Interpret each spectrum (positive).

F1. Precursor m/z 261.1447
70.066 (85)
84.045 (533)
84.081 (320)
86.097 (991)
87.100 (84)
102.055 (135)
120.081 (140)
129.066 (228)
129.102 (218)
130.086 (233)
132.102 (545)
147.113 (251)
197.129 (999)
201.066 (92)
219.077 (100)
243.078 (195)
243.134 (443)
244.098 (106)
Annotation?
Ion C11H21N2O5+, likely [M+H]+ of C11H20N2O5; structure open. Class: Carboxylic acids and derivatives. Eluted at 0.6 min.
Possible structures for C11H20N2O5 [M+H]+ (probability): Glu-Leu, CC(C)CC(NC(=O)C(N)CCC(=O)O)C(=O)O, p=19%; glutamylisoleucine, CCC(C)C(NC(=O)C(N)CCC(=O)O)C(=O)O, p=10%; other, p=71%
Fragment ions: 243.134 C11H19N2O4+; 197.129 C10H17N2O2+; 147.113 C6H15N2O2+; 132.102 C6H14NO2+; 130.086 C6H12NO2+; 129.102 C6H13N2O+; 129.066 C5H9N2O2+; 120.081 C8H10N+; 102.055 C4H8NO2+; 86.097 C5H12N+; 84.081 C5H10N+; 84.045 C4H6NO+; 70.066 C4H8N+

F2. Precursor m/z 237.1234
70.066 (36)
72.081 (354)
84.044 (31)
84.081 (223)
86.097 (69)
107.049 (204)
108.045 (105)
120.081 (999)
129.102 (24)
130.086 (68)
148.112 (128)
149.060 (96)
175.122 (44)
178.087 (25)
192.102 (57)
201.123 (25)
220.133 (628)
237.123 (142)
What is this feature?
Ion C12H17N2O3+, likely [M+H]+ of C12H16N2O3; structure open. Eluted at 0.6 min.
Fragment ions: 237.123 C12H17N2O3+ precursor; 192.102 C11H14NO2+; 175.122 C11H15N2+; 149.060 C9H9O2+; 148.112 C10H14N+; 130.086 C6H12NO2+; 120.081 C8H10N+; 108.045 C6H6NO+; 107.049 C7H7O+; 86.097 C5H12N+; 84.081 C5H10N+; 72.081 C4H10N+

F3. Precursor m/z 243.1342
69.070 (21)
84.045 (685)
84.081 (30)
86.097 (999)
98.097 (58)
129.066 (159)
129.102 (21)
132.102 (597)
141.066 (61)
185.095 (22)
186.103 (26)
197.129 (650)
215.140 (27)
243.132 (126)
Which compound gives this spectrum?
Ion formula C11H19N2O4+; adduct and structure open. Class: Carboxylic acids and derivatives. Eluted at 0.6 min.
Fragment ions: 243.132 C11H19N2O4+ precursor; 197.129 C10H17N2O2+; 141.066 C6H9N2O2+; 132.102 C6H14NO2+; 129.066 C5H9N2O2+; 98.097 C6H12N+; 86.097 C5H12N+; 84.045 C4H6NO+

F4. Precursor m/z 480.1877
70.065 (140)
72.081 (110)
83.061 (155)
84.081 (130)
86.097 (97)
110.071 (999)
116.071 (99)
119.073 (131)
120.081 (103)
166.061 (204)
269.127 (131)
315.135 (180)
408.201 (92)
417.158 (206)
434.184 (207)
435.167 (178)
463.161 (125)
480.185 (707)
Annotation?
Ion C24H26N5O6+, likely [M+H]+ of C24H25N5O6; structure open. Class: Carboxylic acids and derivatives. Eluted at 0.6 min.
Possible structures for C24H25N5O6 [M+H]+ (probability): NC1Cc2ccc(O)c(c2)Oc2ccc(cc2)CC(C(=O)O)NC(=O)C(Cc2cnc[nH]2)NC1=O (in silico), p=12%; other, p=88%
Fragment ions: 480.185 C24H26N5O6+ precursor; 463.161 C24H23N4O6+; 435.167 C23H23N4O5+; 434.184 C23H24N5O4+; 315.135 C17H19N2O4+; 269.127 C14H15N5O+•; 166.061 C7H8N3O2+; 120.081 C8H10N+; 119.073 C8H9N+•; 116.071 C5H10NO2+; 110.071 C5H8N3+; 86.097 C5H12N+; 84.081 C5H10N+; 83.061 C4H7N2+; 72.081 C4H10N+; 70.065 C4H8N+

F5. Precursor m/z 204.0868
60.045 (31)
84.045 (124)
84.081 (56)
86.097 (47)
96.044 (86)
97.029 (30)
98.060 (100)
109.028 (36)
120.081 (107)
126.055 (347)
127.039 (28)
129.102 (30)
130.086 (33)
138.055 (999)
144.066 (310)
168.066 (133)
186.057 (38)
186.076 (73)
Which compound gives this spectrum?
Ion formula C8H14NO5+; adduct and structure open. Class: Organooxygen compounds. Eluted at 0.6 min.
Fragment ions: 186.076 C8H12NO4+; 168.066 C8H10NO3+; 144.066 C6H10NO3+; 138.055 C7H8NO2+; 126.055 C6H8NO2+; 98.060 C5H8NO+; 96.044 C5H6NO+; 86.097 C5H12N+; 84.081 C5H10N+; 84.045 C4H6NO+

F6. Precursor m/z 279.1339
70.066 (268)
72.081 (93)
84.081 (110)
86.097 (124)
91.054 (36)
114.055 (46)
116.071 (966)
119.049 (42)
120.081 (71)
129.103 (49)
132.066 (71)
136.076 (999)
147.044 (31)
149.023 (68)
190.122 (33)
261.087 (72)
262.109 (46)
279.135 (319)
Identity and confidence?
Level 2: tyrosyl-proline | C14H18N2O4 | [M+H]+ | NC(Cc1ccc(O)cc1)C(=O)N1CCCC1C(=O)O. Belongs to Organic acids and derivatives / Carboxylic acids and derivatives. Eluted at 0.6 min.
Fragment ions: 279.135 C14H19N2O4+ precursor; 149.023 C8H5O3+; 147.044 C9H7O2+; 136.076 C8H10NO+ tyrosine immonium; 120.081 C8H10N+ phenylalanine immonium; 119.049 C8H7O+; 116.071 C5H10NO2+; 114.055 C5H8NO2+; 91.054 C7H7+ benzyl/tropylium; 86.097 C5H12N+; 84.081 C5H10N+; 72.081 C4H10N+; 70.066 C4H8N+ pyrrolinium (proline/pyrrolidine immonium)

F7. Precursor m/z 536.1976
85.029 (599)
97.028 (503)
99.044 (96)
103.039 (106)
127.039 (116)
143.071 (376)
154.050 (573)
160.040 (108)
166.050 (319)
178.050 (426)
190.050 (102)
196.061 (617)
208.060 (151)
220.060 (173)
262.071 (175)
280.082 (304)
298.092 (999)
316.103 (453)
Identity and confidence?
Formula only (level 4): ion C22H34NO14+; adduct uncertain. Eluted at 0.7 min.
Fragment ions: 316.103 C13H18NO8+; 298.092 C13H16NO7+; 280.082 C13H14NO6+; 262.071 C13H12NO5+; 220.060 C11H10NO4+; 208.060 C10H10NO4+; 196.061 C9H10NO4+; 190.050 C10H8NO3+; 178.050 C9H8NO3+; 166.050 C8H8NO3+; 160.040 C9H6NO2+; 154.050 C7H8NO3+; 143.071 C7H11O3+; 127.039 C6H7O3+; 103.039 C4H7O3+; 99.044 C5H7O2+; 97.028 C5H5O2+; 85.029 C4H5O2+

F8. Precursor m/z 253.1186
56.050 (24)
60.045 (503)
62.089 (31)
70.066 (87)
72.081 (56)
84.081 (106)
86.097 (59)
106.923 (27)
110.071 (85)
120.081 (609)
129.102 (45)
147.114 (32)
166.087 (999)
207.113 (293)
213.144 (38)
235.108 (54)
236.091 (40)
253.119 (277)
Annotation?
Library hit: Ser-phe; C12H16N2O4; [M+H]+; NC(CO)C(=O)NC(Cc1ccccc1)C(=O)O. Belongs to Organic acids and derivatives / Carboxylic acids and derivatives. Eluted at 0.7 min.
Fragment ions: 253.119 C12H17N2O4+ precursor; 235.108 C12H15N2O3+; 207.113 C11H15N2O2+; 166.087 C9H12NO2+; 129.102 C6H13N2O+; 120.081 C8H10N+ phenylalanine immonium; 86.097 C5H12N+; 84.081 C5H10N+; 72.081 C4H10N+; 70.066 C4H8N+; 60.045 C2H6NO+; 56.050 C3H6N+

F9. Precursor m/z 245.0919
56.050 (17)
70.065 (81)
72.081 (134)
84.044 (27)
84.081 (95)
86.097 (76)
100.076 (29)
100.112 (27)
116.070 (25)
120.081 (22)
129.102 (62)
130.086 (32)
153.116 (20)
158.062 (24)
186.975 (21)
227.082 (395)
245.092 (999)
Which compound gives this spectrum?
Ion formula probably C13H13N2O3+. Eluted at 0.7 min.
Fragment ions: 245.092 C13H13N2O3+ precursor; 227.082 C13H11N2O2+; 120.081 C8H10N+; 84.044 C4H6NO+; 70.065 C4H8N+; 56.050 C3H6N+

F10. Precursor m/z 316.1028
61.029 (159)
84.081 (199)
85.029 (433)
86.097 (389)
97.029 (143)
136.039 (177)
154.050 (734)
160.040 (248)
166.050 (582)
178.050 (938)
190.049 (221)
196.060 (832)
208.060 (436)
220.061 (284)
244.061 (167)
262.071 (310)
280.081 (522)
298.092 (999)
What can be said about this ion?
Ion C13H18NO8+, likely [M+H]+ of C13H17NO8; structure open. Eluted at 0.7 min.
Fragment ions: 298.092 C13H16NO7+; 280.081 C13H14NO6+; 262.071 C13H12NO5+; 244.061 C13H10NO4+; 220.061 C11H10NO4+; 208.060 C10H10NO4+; 196.060 C9H10NO4+; 190.049 C10H8NO3+; 178.050 C9H8NO3+; 166.050 C8H8NO3+; 160.040 C9H6NO2+; 154.050 C7H8NO3+; 136.039 C7H6NO2+; 97.029 C5H5O2+; 86.097 C5H12N+; 85.029 C4H5O2+; 84.081 C5H10N+; 61.029 C2H5O2+

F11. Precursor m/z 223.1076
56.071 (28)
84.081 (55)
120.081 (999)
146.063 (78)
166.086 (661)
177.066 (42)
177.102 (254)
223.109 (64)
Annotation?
Glycyl-phenylalanine, NCC(=O)NC(Cc1ccccc1)C(=O)O or a close isomer (C11H14N2O3, [M+H]+). Class: Carboxylic acids and derivatives. Eluted at 0.8 min.
Possible structures for C11H14N2O3 [M+H]+ (probability): Glycyl-phenylalanine, NCC(=O)NC(Cc1ccccc1)C(=O)O, p=93%; other, p=7%
Fragment ions: 223.109 C11H15N2O3+ precursor; 177.102 C10H13N2O+; 177.066 C9H9N2O2+; 166.086 C9H12NO2+; 120.081 C8H10N+; 84.081 C5H10N+

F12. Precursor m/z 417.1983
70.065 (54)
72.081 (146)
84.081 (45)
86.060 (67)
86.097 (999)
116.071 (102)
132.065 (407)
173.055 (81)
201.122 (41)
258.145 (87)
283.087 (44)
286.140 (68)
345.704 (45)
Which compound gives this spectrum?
Ion C17H29N4O8+, likely [M+H]+ of C17H28N4O8; structure open. Class: Carboxylic acids and derivatives. Eluted at 0.8 min.
Possible structures for C17H28N4O8 [M+H]+ (probability): CCC(C)C(NC(=O)C(CC(=O)O)NC(=O)CN)C(=O)N1CC(O)CC1C(=O)O (in silico), p=15%; CC(C)CC(NC(=O)C(CC(=O)O)NC(=O)CN)C(=O)N1CC(O)CC1C(=O)O (in silico), p=4%; other, p=81%
Fragment ions: 286.140 C12H20N3O5+; 258.145 C11H20N3O4+; 173.055 C6H9N2O4+; 132.065 C5H10NO3+; 116.071 C5H10NO2+; 86.097 C5H12N+; 86.060 C4H8NO+; 84.081 C5H10N+; 72.081 C4H10N+; 70.065 C4H8N+

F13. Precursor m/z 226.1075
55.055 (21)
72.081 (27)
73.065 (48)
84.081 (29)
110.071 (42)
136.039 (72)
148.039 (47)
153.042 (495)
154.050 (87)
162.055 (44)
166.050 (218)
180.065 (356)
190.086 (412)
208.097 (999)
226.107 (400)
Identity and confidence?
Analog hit: a known compound | O=C(O)c1ccc(O)c(NCC(O)CO)c1 | [M+H]+ | delta -1.9793 | +CH2 -O. Likely C11H15NO4, observed as [M+H]+. The formula is firmer than the structure. Eluted at 0.8 min.
Fragment ions: 226.107 C11H16NO4+ precursor; 208.097 C11H14NO3+; 190.086 C11H12NO2+; 180.065 C9H10NO3+; 166.050 C8H8NO3+; 162.055 C9H8NO2+; 154.050 C7H8NO3+; 153.042 C7H7NO3+•; 148.039 C8H6NO2+; 136.039 C7H6NO2+

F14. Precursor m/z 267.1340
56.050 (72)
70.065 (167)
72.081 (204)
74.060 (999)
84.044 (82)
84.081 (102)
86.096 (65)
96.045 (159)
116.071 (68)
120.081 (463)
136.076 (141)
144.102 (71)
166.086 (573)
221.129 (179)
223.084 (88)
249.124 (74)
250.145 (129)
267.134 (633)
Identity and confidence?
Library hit: H-Thr-Phe-OH; C13H18N2O4; [M+H]+; CC(O)C(N)C(=O)NC(Cc1ccccc1)C(=O)O. Compound class: Carboxylic acids and derivatives. Eluted at 0.8 min.
Fragment ions: 267.134 C13H19N2O4+ precursor; 249.124 C13H17N2O3+; 221.129 C12H17N2O2+; 166.086 C9H12NO2+; 136.076 C8H10NO+; 120.081 C8H10N+ phenylalanine immonium; 116.071 C5H10NO2+; 96.045 C5H6NO+; 86.096 C5H12N+; 84.081 C5H10N+; 84.044 C4H6NO+; 74.060 C3H8NO+; 72.081 C4H10N+; 70.065 C4H8N+; 56.050 C3H6N+

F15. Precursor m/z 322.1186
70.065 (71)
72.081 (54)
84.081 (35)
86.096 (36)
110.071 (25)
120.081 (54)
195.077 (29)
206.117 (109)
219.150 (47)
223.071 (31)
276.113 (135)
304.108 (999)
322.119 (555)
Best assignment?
Ion C18H16N3O3+, likely [M+H]+ of C18H15N3O3; structure open. Eluted at 0.9 min.
Possible structures for C18H15N3O3 [M+H]+ (probability): Brevianamide M, O=C1NC(O)c2nc3ccccc3c(=O)n2C1Cc1ccccc1, p=50%; O=C1C2=C(C3=NCCc4c[nH]c1c43)C1(C=CC(=O)C3OC31)CCN2 (in silico), p=5%; other, p=45%
Fragment ions: 322.119 C18H16N3O3+ precursor; 304.108 C18H14N3O2+; 276.113 C17H14N3O+; 120.081 C8H10N+; 70.065 C4H8N+

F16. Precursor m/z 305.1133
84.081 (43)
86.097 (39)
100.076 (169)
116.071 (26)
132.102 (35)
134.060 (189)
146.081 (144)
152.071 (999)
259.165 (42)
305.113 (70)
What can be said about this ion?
Ion C15H17N2O5+, likely [M+H]+ of C15H16N2O5; structure open. Class: Pyridines and derivatives. Eluted at 1.0 min.
Fragment ions: 305.113 C15H17N2O5+ precursor; 152.071 C8H10NO2+; 146.081 C6H12NO3+; 134.060 C8H8NO+; 100.076 C5H10NO+; 84.081 C5H10N+

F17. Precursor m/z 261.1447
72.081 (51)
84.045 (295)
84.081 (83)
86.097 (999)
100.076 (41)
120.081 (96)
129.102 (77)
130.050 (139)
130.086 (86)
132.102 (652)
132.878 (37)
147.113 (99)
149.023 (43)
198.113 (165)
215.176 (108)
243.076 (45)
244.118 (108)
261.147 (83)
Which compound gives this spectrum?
Level 3: C11H20N2O5 | [M+H]+ | gamma-Glutamylleucine or isomer | C(CC(C)C)(N=C(O)CCC(N)C(=O)O)C(=O)O. Compound class: Organic acids and derivatives / Carboxylic acids and derivatives. Eluted at 1.0 min.
Fragment ions: 261.147 C11H21N2O5+ precursor; 244.118 C11H18NO5+; 198.113 C10H16NO3+; 132.102 C6H14NO2+; 130.050 C5H8NO3+; 86.097 C5H12N+; 84.045 C4H6NO+

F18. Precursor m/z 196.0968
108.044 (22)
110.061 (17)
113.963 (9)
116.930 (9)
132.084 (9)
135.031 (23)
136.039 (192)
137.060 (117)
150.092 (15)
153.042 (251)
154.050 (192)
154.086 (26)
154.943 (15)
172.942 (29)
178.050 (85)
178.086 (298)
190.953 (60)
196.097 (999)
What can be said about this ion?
Ion C10H14NO3+, likely [M+H]+ of C10H13NO3; structure open. Class: Benzene and substituted derivatives. Eluted at 1.0 min.
Fragment ions: 196.097 C10H14NO3+ precursor; 178.086 C10H12NO2+; 154.086 C8H12NO2+; 154.050 C7H8NO3+; 153.042 C7H7NO3+•; 150.092 C9H12NO+; 137.060 C8H9O2+; 136.039 C7H6NO2+; 110.061 C6H8NO+; 108.044 C6H6NO+

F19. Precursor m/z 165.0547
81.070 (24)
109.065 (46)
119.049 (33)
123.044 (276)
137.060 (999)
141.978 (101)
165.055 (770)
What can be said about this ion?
Ion formula C9H9O3+; adduct and structure open. Eluted at 1.1 min.
Fragment ions: 165.055 C9H9O3+ precursor; 137.060 C8H9O2+; 123.044 C7H7O2+; 109.065 C7H9O+

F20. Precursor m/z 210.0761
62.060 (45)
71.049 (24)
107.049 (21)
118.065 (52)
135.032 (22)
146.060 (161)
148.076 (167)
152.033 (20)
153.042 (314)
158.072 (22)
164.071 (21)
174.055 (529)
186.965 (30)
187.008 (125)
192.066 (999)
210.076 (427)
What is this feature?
Ion C10H12NO4+, likely [M+H]+ of C10H11NO4; structure open. Eluted at 1.1 min.
Possible structures for C10H11NO4 [M+H]+ (probability): CC(=O)CNc1cc(C(=O)O)ccc1O, p=24%; other, p=76%
Fragment ions: 210.076 C10H12NO4+ precursor; 192.066 C10H10NO3+; 174.055 C10H8NO2+; 153.042 C7H7NO3+•; 148.076 C9H10NO+; 146.060 C9H8NO+; 118.065 C8H8N+; 62.060 C2H8NO+

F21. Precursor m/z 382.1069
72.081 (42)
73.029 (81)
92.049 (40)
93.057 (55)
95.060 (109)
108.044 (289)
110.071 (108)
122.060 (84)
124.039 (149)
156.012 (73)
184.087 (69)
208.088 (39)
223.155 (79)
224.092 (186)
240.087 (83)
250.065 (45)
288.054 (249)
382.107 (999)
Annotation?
Ion C16H20N3O6S+, likely [M+H]+ of C16H19N3O6S; structure open. Class: Benzene and substituted derivatives. Eluted at 1.1 min.
Possible structures for C16H19N3O6S [M+H]+ (probability): O=S(=O)(Nc1ccccn1)c1ccc(NC2OCC(O)C(O)C2O)cc1 (in silico), p=22%; O=S(=O)(Nc1ccccn1)c1ccc(N=CC(O)C(O)C(O)CO)cc1, p=5%; other, p=73%
Fragment ions: 382.107 C16H20N3O6S+ precursor; 288.054 C11H14NO6S+; 250.065 C11H12N3O2S+; 240.087 C11H14NO5+; 224.092 C11H14NO4+; 184.087 C11H10N3+; 156.012 C6H6NO2S+; 124.039 C6H6NO2+; 122.060 C7H8NO+; 110.071 C5H8N3+; 108.044 C6H6NO+; 95.060 C5H7N2+; 93.057 C6H7N+•; 92.049 C6H6N+; 73.029 C3H5O2+; 72.081 C4H10N+

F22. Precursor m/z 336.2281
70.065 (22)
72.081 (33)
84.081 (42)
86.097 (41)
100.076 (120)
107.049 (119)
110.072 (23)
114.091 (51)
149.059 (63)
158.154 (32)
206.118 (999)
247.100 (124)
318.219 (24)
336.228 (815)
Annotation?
Ion C18H30N3O3+, likely [M+H]+ of C18H29N3O3; structure open. Class: Phenols. Eluted at 1.1 min.
Possible structures for C18H29N3O3 [M+H]+ (probability): CC(=O)NCCCCNCCCNC(=O)CCc1ccc(O)cc1 (in silico), p=20%; CC(=O)NCCCNCCCCNC(=O)CCc1ccc(O)cc1 (in silico), p=3%; other, p=77%
Fragment ions: 336.228 C18H30N3O3+ precursor; 206.118 C12H16NO2+; 149.059 C9H9O2+; 114.091 C6H12NO+; 107.049 C7H7O+; 100.076 C5H10NO+; 86.097 C5H12N+; 84.081 C5H10N+

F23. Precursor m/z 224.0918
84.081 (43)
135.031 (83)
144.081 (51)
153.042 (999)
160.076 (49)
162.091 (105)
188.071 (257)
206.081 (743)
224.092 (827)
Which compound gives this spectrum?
Ion formula C11H14NO4+; adduct and structure open. Class: Benzene and substituted derivatives. Eluted at 1.1 min.
Fragment ions: 224.092 C11H14NO4+ precursor; 206.081 C11H12NO3+; 188.071 C11H10NO2+; 162.091 C10H12NO+; 160.076 C10H10NO+; 153.042 C7H7NO3+•; 144.081 C10H10N+; 84.081 C5H10N+

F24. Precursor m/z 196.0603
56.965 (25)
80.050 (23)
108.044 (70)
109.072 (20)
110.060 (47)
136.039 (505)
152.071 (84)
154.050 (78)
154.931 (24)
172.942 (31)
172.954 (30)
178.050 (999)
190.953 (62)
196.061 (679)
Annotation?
Ion C9H10NO4+, likely [M+H]+ of C9H9NO4; structure open. Eluted at 1.2 min.
Fragment ions: 196.061 C9H10NO4+ precursor; 178.050 C9H8NO3+; 154.050 C7H8NO3+; 152.071 C8H10NO2+; 136.039 C7H6NO2+; 110.060 C6H8NO+; 108.044 C6H6NO+

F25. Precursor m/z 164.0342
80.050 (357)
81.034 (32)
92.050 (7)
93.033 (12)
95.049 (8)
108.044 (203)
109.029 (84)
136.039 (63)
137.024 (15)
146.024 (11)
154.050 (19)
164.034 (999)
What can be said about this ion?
Ion formula C8H6NO3+; adduct and structure open. Eluted at 1.2 min.
Fragment ions: 164.034 C8H6NO3+ precursor; 137.024 C7H5O3+; 136.039 C7H6NO2+; 109.029 C6H5O2+; 108.044 C6H6NO+; 81.034 C5H5O+; 80.050 C5H6N+

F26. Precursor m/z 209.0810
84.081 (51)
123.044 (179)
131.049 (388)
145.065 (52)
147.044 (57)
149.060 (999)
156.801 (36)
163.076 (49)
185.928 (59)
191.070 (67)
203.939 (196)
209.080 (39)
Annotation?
Ion formula C11H13O4+; adduct and structure open. Eluted at 1.3 min.
Fragment ions: 209.080 C11H13O4+ precursor; 191.070 C11H11O3+; 163.076 C10H11O2+; 149.060 C9H9O2+; 147.044 C9H7O2+; 145.065 C10H9O+; 131.049 C9H7O+; 123.044 C7H7O2+

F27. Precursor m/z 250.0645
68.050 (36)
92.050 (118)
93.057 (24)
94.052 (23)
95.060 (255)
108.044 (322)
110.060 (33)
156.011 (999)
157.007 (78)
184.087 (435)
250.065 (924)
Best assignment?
C11H11N3O2S, seen as [M+H]+. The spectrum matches Sulfapyridine, Nc1ccc(S(=O)(=O)Nc2ccccn2)cc1 (MSI level 2). Class: Benzenoids > Benzene and substituted derivatives. Eluted at 1.3 min.
Fragment ions: 250.065 C11H12N3O2S+ precursor; 184.087 C11H10N3+; 157.007 C5H5N2O2S+; 156.011 C6H6NO2S+; 108.044 C6H6NO+; 95.060 C5H7N2+; 92.050 C6H6N+

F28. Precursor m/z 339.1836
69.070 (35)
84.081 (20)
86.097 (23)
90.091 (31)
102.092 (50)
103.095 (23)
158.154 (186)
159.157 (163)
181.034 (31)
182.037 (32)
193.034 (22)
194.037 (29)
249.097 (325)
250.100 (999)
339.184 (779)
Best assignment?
Not annotated. Eluted at 1.4 min.

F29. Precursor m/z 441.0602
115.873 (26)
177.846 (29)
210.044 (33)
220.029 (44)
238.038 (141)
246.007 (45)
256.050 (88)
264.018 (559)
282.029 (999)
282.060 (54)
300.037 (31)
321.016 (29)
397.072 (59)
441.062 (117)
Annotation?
No annotation. Eluted at 1.5 min.

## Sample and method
Source: Homo sapiens
Mass spectrometer: Q Exactive
Treatment: Rox diet
Time: 14 days before diet
Material: feces
Clinical group: rheumatoid arthritis
Dataset: Pilot Data - Human Rheumatoid arthritis
Accession: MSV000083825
